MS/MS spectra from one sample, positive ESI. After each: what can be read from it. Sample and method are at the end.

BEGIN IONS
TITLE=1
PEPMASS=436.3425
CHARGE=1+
81.0700 621 C6H9+
95.0855 999 C7H11+
109.1013 725 C8H13+
119.0857 740 C9H11+
145.1012 722 C11H13+
159.1169 815 C12H15+
173.1325 767 C13H17+
187.1483 858 C14H19+
201.1641 744 C15H21+
436.3403 607 C26H46NO4+ precursor
END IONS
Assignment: Composition C26H46NO4+; not identified further. Confidence 1.00. Retention time: 4.8 min.

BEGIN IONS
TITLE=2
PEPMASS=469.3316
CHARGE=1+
81.0700 275 C6H9+
95.0855 999 C7H11+
107.0855 374 C8H11+
109.1012 413 C8H13+
121.1012 297 C9H13+
135.1170 406 C10H15+
149.1325 349 C11H17+
159.1168 470 C12H15+
161.1324 261 C12H17+
275.1636 313 C17H23O3+
END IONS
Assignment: Composition C30H45O4+; not identified further. Class: Prenol lipids. Confidence 1.00. Retention time: 4.8 min.

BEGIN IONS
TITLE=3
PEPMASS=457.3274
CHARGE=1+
81.0700 466 C6H9+
95.0855 999 C7H11+
107.0856 536 C8H11+
109.1013 614 C8H13+
119.0857 496 C9H11+
121.1013 570 C9H13+
133.1013 497 C10H13+
147.1169 546 C11H15+
175.1483 457 C13H19+
189.1639 578 C14H21+
END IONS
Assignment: Composition C29H45O4+; not identified further. Confidence 1.00. Retention time: 4.8 min.

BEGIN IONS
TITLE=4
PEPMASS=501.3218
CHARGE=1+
95.0855 863 C7H11+
107.0856 716 C8H11+
119.0857 774 C9H11+
147.1170 632 C11H15+
159.1168 999 C12H15+
161.1325 874 C12H17+
173.1327 781 C13H17+
175.1484 896 C13H19+
185.1328 629 C14H17+
465.2999 697 C30H41O4+
END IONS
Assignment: Composition C30H45O6+; not identified further. Confidence 1.00. Retention time: 4.8 min.

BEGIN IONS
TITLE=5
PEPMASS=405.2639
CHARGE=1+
95.0855 163 C7H11+
123.0821 113
175.1118 153 C12H15O+
201.1279 114 C14H17O+
333.2209 476 C24H29O+
334.2240 135
351.2319 999 C24H31O2+
352.2351 310
369.2425 393 C24H33O3+
370.2448 145
END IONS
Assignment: Likely formula C24H36O5 ([M+H]+, ion C24H37O5+). Confidence 0.93. Retention time: 4.8 min.
Ranked candidates for C24H36O5 [M+H]+: 6,7-diketolithocholic acid, CC(CCC(=O)O)C1CCC2C3C(=O)C(=O)C4CC(O)CCC4(C)C3CCC12C: 7% | 2beta,3beta-Dihydroxy-6-oxo-5alpha-chol-7-en-24-oic acid, CC(CCC(=O)O)C1CCC2C3=CC(=O)C4CC(O)C(O)CC4(C)C3CCC21C: 4% | something else: 89%

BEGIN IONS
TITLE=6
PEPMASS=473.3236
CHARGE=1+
95.0855 999 C7H11+
107.0856 708 C8H11+
109.1013 864 C8H13+
121.1013 837 C9H13+
147.1170 647 C11H15+
149.0961 732 C10H13O+
159.1169 644 C12H15+
161.1325 700 C12H17+
173.1327 688 C13H17+
187.1483 679 C14H19+
END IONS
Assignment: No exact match. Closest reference: Asiatic Acid, CC1CCC2(C(=O)O)CCC3(C)C(=CCC4C5(C)CC(O)C(O)C(C)(CO)C5CCC43C)C2C1C ([M+H-H2O]+ 471.3469), shifted by +1.9793 (+O -CH2). That gives C29H45O5+. The link is tentative. Retention time: 4.9 min.

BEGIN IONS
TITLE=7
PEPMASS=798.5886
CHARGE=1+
145.1013 97 C11H13+
309.2569 541 C23H33+
310.2603 132
337.2521 145 C24H33O+
355.2632 492 C24H35O2+
356.2668 129
373.2737 737 C24H37O3+
374.2773 193
391.2842 999 C24H39O4+
392.2874 288
END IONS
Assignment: Composition C48H80NO8+; not identified further. This ion alone may not settle the call. Confidence 0.92. Retention time: 4.8 min.

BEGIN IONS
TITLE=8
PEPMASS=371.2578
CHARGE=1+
145.1014 391 C11H13+
147.1170 999 C11H15+
161.1324 130 C12H17+
199.1484 159 C15H19+
307.2412 162 C23H31+
325.2521 836 C23H33O+
326.2554 261
353.2473 177 C24H33O2+
355.2628 154
371.2580 268 C24H35O3+ precursor
END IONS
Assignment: Composition C24H35O3+; not identified further. Class: Steroids and steroid derivatives. Confidence 1.00. Retention time: 4.9 min.

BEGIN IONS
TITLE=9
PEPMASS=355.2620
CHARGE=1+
81.0700 140 C6H9+
95.0855 152 C7H11+
109.1013 139 C8H13+
145.1013 714 C11H13+
147.1169 145 C11H15+
149.1326 272 C11H17+
309.2568 999 C23H33+
310.2602 307
337.2520 159 C24H33O+
355.2631 827 C24H35O2+ precursor
END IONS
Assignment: Composition C24H35O2+; not identified further. Class: Steroids and steroid derivatives. May be an in-source fragment. Confidence 1.00. Retention time: 4.8 min.

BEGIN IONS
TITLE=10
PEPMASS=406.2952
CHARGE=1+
145.1013 113 C11H13+
147.1170 307 C11H15+
307.2412 76 C23H31+
325.2520 676 C23H33O+
326.2554 212
335.2364 87 C24H31O+
353.2473 197 C24H33O2+
371.2580 999 C24H35O3+
372.2614 325
389.2685 216 C24H37O4+
END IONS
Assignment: Likely formula C24H36O4 ([M+NH4]+, ion C24H40NO4+). Class: Steroids and steroid derivatives. Confidence 0.98. Retention time: 4.9 min.
Ranked candidates for C24H36O4 [M+NH4]+: 3,12-Diketocholanic acid, CC(CCC(=O)O)C1CCC2C3CCC4CC(=O)CCC4(C)C3CC(=O)C12C: 45% | 3,7-Diketocholanic acid, CC(CCC(=O)O)C1CCC2C3C(=O)CC4CC(=O)CCC4(C)C3CCC12C: 7% | something else: 48%

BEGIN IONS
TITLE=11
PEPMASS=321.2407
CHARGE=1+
81.0701 542 C6H9+
95.0492 760 C6H7O+
95.0855 665 C7H11+
107.0856 994 C8H11+
109.1014 847 C8H13+
119.0856 476 C9H11+
121.1014 426 C9H13+
135.1170 999 C10H15+
175.1483 581 C13H19+
303.2307 768 C20H31O2+
END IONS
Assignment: Likely formula C20H32O3 ([M+H]+, ion C20H33O3+). Confidence 0.77. Retention time: 4.8 min.

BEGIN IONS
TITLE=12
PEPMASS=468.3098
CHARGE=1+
86.0965 213 C5H12N+
88.0394 168 C3H6NO2+
95.0855 117 C7H11+
104.1070 956 C5H14NO+
106.0499 70 C3H8NO3+
109.1013 72 C8H13+
155.0105 118 C3H8O5P+
184.0736 999 C5H15NO4P+
285.2418 325 C17H33O3+
468.3086 153 C22H47NO7P+ precursor
END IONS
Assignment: Level 3: LPC 14:0 | C22H46NO7P | [M+H]+. Retention time: 4.9 min.

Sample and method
Organism or sample type: Mus musculus
Instrument: Q-Exactive
Preparation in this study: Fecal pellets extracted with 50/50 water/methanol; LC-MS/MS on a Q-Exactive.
Sample metadata: dose: 8 weeks; setting: On counter; latitude and longitude as deposited: 32.84 N, 117.26 W; extract: 50/50 water/methanol; material: feces; treatment: room air control; cage: 4; medium: high-fat diet; time: collection 1; genotype: LDLR knockout
Study: Mouse Fecal Metabolites
Accession: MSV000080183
